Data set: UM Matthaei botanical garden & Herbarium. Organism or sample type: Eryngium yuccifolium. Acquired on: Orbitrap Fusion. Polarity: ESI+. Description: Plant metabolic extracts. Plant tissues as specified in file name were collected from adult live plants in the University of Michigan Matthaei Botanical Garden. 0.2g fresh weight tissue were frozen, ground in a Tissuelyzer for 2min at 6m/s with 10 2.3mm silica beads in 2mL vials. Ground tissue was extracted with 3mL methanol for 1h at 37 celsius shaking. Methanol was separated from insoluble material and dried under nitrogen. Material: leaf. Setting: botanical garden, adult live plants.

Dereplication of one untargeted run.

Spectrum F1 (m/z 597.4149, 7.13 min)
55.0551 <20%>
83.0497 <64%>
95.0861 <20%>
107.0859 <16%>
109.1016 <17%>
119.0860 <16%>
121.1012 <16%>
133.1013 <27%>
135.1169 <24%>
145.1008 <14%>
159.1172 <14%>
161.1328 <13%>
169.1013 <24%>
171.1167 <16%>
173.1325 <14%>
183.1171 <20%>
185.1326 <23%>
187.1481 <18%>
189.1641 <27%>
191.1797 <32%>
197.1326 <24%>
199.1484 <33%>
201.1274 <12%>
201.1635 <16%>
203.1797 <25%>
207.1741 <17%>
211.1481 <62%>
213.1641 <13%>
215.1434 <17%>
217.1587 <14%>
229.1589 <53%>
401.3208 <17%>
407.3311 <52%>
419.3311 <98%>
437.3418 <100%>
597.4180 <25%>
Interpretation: The ion is C37H57O6+.
Peak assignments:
55.0551 C4H7+
83.0497 C5H7O+
95.0861 C7H11+
107.0859 C8H11+
109.1016 C8H13+
119.0860 C9H11+
121.1012 C9H13+
133.1013 C10H13+
135.1169 C10H15+
145.1008 C11H13+
159.1172 C12H15+
161.1328 C12H17+
169.1013 C13H13+
171.1167 C13H15+
173.1325 C13H17+
183.1171 C14H15+
185.1326 C14H17+
187.1481 C14H19+
189.1641 C14H21+
191.1797 C14H23+
197.1326 C15H17+
199.1484 C15H19+
201.1274 C14H17O+
201.1635 C15H21+
203.1797 C15H23+
207.1741 C14H23O+
211.1481 C16H19+
213.1641 C16H21+
215.1434 C15H19O+
217.1587 C15H21O+
229.1589 C16H21O+
401.3208 C30H41+
407.3311 C29H43O+
419.3311 C30H43O+
437.3418 C30H45O2+
597.4180 precursor

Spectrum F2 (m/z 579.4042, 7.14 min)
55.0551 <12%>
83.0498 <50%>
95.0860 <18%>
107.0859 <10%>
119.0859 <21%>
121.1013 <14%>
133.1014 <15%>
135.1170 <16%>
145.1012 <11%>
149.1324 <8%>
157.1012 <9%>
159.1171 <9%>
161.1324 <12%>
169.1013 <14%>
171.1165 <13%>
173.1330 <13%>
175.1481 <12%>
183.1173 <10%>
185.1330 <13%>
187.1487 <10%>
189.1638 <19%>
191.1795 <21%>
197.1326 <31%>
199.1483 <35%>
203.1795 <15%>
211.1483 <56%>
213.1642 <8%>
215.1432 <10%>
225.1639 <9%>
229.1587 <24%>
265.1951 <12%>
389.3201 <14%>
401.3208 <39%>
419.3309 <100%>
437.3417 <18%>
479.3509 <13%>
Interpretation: The ion is C37H55O5+.
Peak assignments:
55.0551 C4H7+
83.0498 C5H7O+
95.0860 C7H11+
107.0859 C8H11+
119.0859 C9H11+
121.1013 C9H13+
133.1014 C10H13+
135.1170 C10H15+
145.1012 C11H13+
149.1324 C11H17+
157.1012 C12H13+
159.1171 C12H15+
161.1324 C12H17+
169.1013 C13H13+
171.1165 C13H15+
173.1330 C13H17+
175.1481 C13H19+
183.1173 C14H15+
185.1330 C14H17+
187.1487 C14H19+
189.1638 C14H21+
191.1795 C14H23+
197.1326 C15H17+
199.1483 C15H19+
203.1795 C15H23+
211.1483 C16H19+
213.1642 C16H21+
215.1432 C15H19O+
225.1639 C17H21+
229.1587 C16H21O+
265.1951 C20H25+
389.3201 C29H41+
401.3208 C30H41+
419.3309 C30H43O+
437.3417 C30H45O2+

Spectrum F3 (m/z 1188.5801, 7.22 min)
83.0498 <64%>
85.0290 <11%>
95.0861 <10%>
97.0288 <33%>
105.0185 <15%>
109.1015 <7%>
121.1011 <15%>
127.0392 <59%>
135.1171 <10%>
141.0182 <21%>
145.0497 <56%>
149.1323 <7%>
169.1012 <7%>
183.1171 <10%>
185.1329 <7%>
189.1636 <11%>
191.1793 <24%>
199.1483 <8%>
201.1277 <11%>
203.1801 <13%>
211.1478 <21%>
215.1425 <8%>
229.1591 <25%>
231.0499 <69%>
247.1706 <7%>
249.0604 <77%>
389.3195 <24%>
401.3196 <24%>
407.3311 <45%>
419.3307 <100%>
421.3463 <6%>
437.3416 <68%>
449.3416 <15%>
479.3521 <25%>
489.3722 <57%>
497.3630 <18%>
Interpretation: Likely formula C57H86O25 ([M+NH4]+, ion C57H90NO25+). Class: Prenol lipids.
Peak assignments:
83.0498 C5H7O+
85.0290 C4H5O2+
95.0861 C7H11+
97.0288 C5H5O2+
105.0185 C3H5O4+
109.1015 C8H13+
121.1011 C9H13+
127.0392 C6H7O3+
135.1171 C10H15+
141.0182 C6H5O4+
145.0497 C6H9O4+
149.1323 C11H17+
169.1012 C13H13+
183.1171 C14H15+
185.1329 C14H17+
189.1636 C14H21+
191.1793 C14H23+
199.1483 C15H19+
201.1277 C14H17O+
203.1801 C15H23+
211.1478 C16H19+
229.1591 C16H21O+
231.0499 C9H11O7+
247.1706 C16H23O2+
249.0604 C9H13O8+
407.3311 C29H43O+
419.3307 C30H43O+
421.3463 C30H45O+
437.3416 C30H45O2+
449.3416 C31H45O2+
479.3521 C32H47O3+
497.3630 C32H49O4+

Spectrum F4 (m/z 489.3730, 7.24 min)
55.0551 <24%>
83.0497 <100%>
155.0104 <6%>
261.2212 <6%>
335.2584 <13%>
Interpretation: No annotation.

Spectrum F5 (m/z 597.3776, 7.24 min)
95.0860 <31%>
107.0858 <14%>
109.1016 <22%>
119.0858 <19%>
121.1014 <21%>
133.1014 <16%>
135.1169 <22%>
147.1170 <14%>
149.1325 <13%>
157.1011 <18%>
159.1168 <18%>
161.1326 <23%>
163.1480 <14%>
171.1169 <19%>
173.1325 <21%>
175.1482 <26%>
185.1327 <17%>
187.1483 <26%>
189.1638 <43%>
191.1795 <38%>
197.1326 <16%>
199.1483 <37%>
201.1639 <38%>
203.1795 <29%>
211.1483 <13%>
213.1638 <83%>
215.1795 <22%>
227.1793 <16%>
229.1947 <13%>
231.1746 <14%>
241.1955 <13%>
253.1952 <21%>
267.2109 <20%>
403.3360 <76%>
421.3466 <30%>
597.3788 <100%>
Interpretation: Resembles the [M+H]+ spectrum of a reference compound (CC(=O)OCC1(C)C(OC(C)=O)CCC2(C)CC3CCC4=C(CC(=O)C5C4(C)CCC(OC(C)=O)C5(C)C)CC3(C)CC21, m/z 599.3942); the precursor differs by -H2. 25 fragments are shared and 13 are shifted. Likely C36H52O7, observed as [M+H]+. Reads as two fewer hydrogens (one more ring or double bond). The formula is firmer than the structure.
Peak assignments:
95.0860 C7H11+
107.0858 C8H11+
109.1016 C8H13+
119.0858 C9H11+
121.1014 C9H13+
133.1014 C10H13+
135.1169 C10H15+
147.1170 C11H15+
149.1325 C11H17+
157.1011 C12H13+
159.1168 C12H15+
161.1326 C12H17+
163.1480 C12H19+
171.1169 C13H15+
173.1325 C13H17+
175.1482 C13H19+
185.1327 C14H17+
187.1483 C14H19+
189.1638 C14H21+
191.1795 C14H23+
197.1326 C15H17+
199.1483 C15H19+
201.1639 C15H21+
203.1795 C15H23+
211.1483 C16H19+
213.1638 C16H21+
215.1795 C16H23+
227.1793 C17H23+
241.1955 C18H25+
253.1952 C19H25+
403.3360 C30H43+
421.3466 C30H45O+
597.3788 precursor

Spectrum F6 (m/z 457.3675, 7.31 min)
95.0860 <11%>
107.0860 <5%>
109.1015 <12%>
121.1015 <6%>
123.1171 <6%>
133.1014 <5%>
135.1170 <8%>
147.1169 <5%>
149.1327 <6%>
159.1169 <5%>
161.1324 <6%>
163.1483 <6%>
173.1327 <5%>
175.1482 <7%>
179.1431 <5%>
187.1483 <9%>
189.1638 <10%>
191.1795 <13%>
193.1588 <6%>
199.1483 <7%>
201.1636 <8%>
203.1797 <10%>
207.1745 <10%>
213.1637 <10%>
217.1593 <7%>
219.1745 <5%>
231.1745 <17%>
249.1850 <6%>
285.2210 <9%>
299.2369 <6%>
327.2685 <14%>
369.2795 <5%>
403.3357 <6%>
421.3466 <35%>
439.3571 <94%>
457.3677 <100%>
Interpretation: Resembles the [M+H-H2O]+ spectrum of Protopanaxadiol (CC(C)=CCCC(C)(O)C1CCC2(C)C1C(O)CC1C3(C)CCC(O)C(C)(C)C3CCC12C, m/z 443.3884); the precursor differs by +O -H2. (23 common, 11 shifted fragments) That gives C30H49O3+. The formula is firmer than the structure.
Peak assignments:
95.0860 C7H11+
107.0860 C8H11+
109.1015 C8H13+
121.1015 C9H13+
123.1171 C9H15+
133.1014 C10H13+
135.1170 C10H15+
147.1169 C11H15+
149.1327 C11H17+
161.1324 C12H17+
163.1483 C12H19+
175.1482 C13H19+
179.1431 C12H19O+
187.1483 C14H19+
189.1638 C14H21+
191.1795 C14H23+
201.1636 C15H21+
203.1797 C15H23+
207.1745 C14H23O+
217.1593 C15H21O+
219.1745 C15H23O+
231.1745 C16H23O+
299.2369 C21H31O+
421.3466 C30H45O+ (loss of 2 H2O)
439.3571 C30H47O2+ (loss of H2O)
457.3677 precursor

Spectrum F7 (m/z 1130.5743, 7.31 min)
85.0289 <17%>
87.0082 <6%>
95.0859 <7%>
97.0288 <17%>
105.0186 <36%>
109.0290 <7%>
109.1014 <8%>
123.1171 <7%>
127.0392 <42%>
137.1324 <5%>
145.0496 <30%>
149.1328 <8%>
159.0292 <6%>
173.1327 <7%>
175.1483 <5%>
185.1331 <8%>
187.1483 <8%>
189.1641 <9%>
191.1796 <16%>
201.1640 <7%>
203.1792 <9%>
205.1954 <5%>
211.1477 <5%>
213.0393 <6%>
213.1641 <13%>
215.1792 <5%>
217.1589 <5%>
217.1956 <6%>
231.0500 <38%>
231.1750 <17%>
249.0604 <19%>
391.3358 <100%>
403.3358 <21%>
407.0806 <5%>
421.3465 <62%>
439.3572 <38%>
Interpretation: Likely formula C55H84O23 ([M+NH4]+, ion C55H88NO23+).
Peak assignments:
85.0289 C4H5O2+
87.0082 C3H3O3+
95.0859 C7H11+
97.0288 C5H5O2+
105.0186 C3H5O4+
109.0290 C6H5O2+
109.1014 C8H13+
123.1171 C9H15+
127.0392 C6H7O3+
137.1324 C10H17+
145.0496 C6H9O4+
149.1328 C11H17+
159.0292 C6H7O5+
173.1327 C13H17+
175.1483 C13H19+
185.1331 C14H17+
187.1483 C14H19+
189.1641 C14H21+
191.1796 C14H23+
201.1640 C15H21+
203.1792 C15H23+
205.1954 C15H25+
213.0393 C9H9O6+
213.1641 C16H21+
215.1792 C16H23+
217.1589 C15H21O+
217.1956 C16H25+
231.0500 C9H11O7+
231.1750 C16H23O+
249.0604 C9H13O8+
391.3358 C29H43+
403.3358 C30H43+
421.3465 C30H45O+
439.3572 C30H47O2+

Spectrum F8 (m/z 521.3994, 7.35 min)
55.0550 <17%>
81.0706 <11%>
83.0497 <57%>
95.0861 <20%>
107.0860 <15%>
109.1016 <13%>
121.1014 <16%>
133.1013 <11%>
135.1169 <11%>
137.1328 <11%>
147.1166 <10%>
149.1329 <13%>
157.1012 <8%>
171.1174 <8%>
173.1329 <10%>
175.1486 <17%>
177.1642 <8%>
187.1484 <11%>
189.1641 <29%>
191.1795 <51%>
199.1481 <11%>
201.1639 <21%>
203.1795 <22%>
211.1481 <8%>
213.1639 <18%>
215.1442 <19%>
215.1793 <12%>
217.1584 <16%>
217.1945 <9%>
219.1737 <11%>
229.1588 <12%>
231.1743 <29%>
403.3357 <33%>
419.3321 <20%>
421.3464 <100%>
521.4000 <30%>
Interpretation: The ion is C35H53O3+.
Peak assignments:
55.0550 C4H7+
81.0706 C6H9+
83.0497 C5H7O+
95.0861 C7H11+
107.0860 C8H11+
109.1016 C8H13+
121.1014 C9H13+
133.1013 C10H13+
135.1169 C10H15+
137.1328 C10H17+
147.1166 C11H15+
149.1329 C11H17+
157.1012 C12H13+
171.1174 C13H15+
173.1329 C13H17+
175.1486 C13H19+
177.1642 C13H21+
187.1484 C14H19+
189.1641 C14H21+
191.1795 C14H23+
199.1481 C15H19+
201.1639 C15H21+
203.1795 C15H23+
211.1481 C16H19+
213.1639 C16H21+
215.1442 C15H19O+
215.1793 C16H23+
217.1584 C15H21O+
229.1588 C16H21O+
231.1743 C16H23O+
403.3357 C30H43+
419.3321 C30H43O+
421.3464 C30H45O+
521.4000 precursor

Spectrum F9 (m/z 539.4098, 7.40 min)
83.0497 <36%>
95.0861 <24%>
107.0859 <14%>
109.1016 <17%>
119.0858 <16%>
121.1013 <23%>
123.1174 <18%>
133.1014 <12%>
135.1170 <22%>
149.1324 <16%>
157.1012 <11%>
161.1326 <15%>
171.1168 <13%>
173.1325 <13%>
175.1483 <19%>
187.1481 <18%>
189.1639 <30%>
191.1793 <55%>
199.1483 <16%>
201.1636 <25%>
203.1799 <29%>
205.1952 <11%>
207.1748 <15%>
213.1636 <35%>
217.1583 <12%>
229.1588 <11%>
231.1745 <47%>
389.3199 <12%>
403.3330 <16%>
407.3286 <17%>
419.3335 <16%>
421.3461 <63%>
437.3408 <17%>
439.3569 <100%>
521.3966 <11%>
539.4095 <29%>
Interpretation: The ion is C35H55O4+. Class: Prenol lipids.
Peak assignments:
83.0497 C5H7O+
95.0861 C7H11+
107.0859 C8H11+
109.1016 C8H13+
119.0858 C9H11+
121.1013 C9H13+
123.1174 C9H15+
133.1014 C10H13+
135.1170 C10H15+
149.1324 C11H17+
157.1012 C12H13+
161.1326 C12H17+
171.1168 C13H15+
173.1325 C13H17+
175.1483 C13H19+
187.1481 C14H19+
189.1639 C14H21+
191.1793 C14H23+
199.1483 C15H19+
201.1636 C15H21+
203.1799 C15H23+
205.1952 C15H25+
207.1748 C14H23O+
213.1636 C16H21+
229.1588 C16H21O+
231.1745 C16H23O+
419.3335 C30H43O+
439.3569 C30H47O2+
539.4095 precursor

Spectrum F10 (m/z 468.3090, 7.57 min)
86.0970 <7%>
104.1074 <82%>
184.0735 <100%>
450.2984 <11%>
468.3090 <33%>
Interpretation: Level 3: LPC 14:0 | C22H46NO7P | [M+H]+.
Peak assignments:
86.0970 C5H12N+
104.1074 C5H14NO+
184.0735 C5H15NO4P+
450.2984 C22H45NO6P+ (loss of H2O)
468.3090 precursor

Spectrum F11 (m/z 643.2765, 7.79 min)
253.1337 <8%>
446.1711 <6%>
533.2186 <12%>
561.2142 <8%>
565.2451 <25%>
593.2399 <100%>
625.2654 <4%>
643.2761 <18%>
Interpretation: Likely formula C35H38N4O8 ([M+H]+, ion C35H39N4O8+). Class: Tetrapyrroles and derivatives.
Peak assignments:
253.1337 C16H17N2O+
446.1711 C25H24N3O5+
561.2142 C33H29N4O5+ (loss of C2H10O3)
565.2451 C33H33N4O5+ (loss of C2H6O3)
593.2399 C34H33N4O6+ (loss of CH6O2)
625.2654 C35H37N4O7+ (loss of H2O)
643.2761 precursor

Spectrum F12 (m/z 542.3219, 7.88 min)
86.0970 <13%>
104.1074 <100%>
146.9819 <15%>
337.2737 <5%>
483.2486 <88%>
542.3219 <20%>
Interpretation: Likely formula C26H50NO7P ([M+Na]+, ion C26H50NNaO7P+). Class: Glycerophospholipids.
Peak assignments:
86.0970 C5H12N+
104.1074 C5H14NO+
146.9819 C2H5NaO4P+
337.2737 C21H37O3+
483.2486 C23H41NaO7P+ (loss of C3H9N)
542.3219 precursor
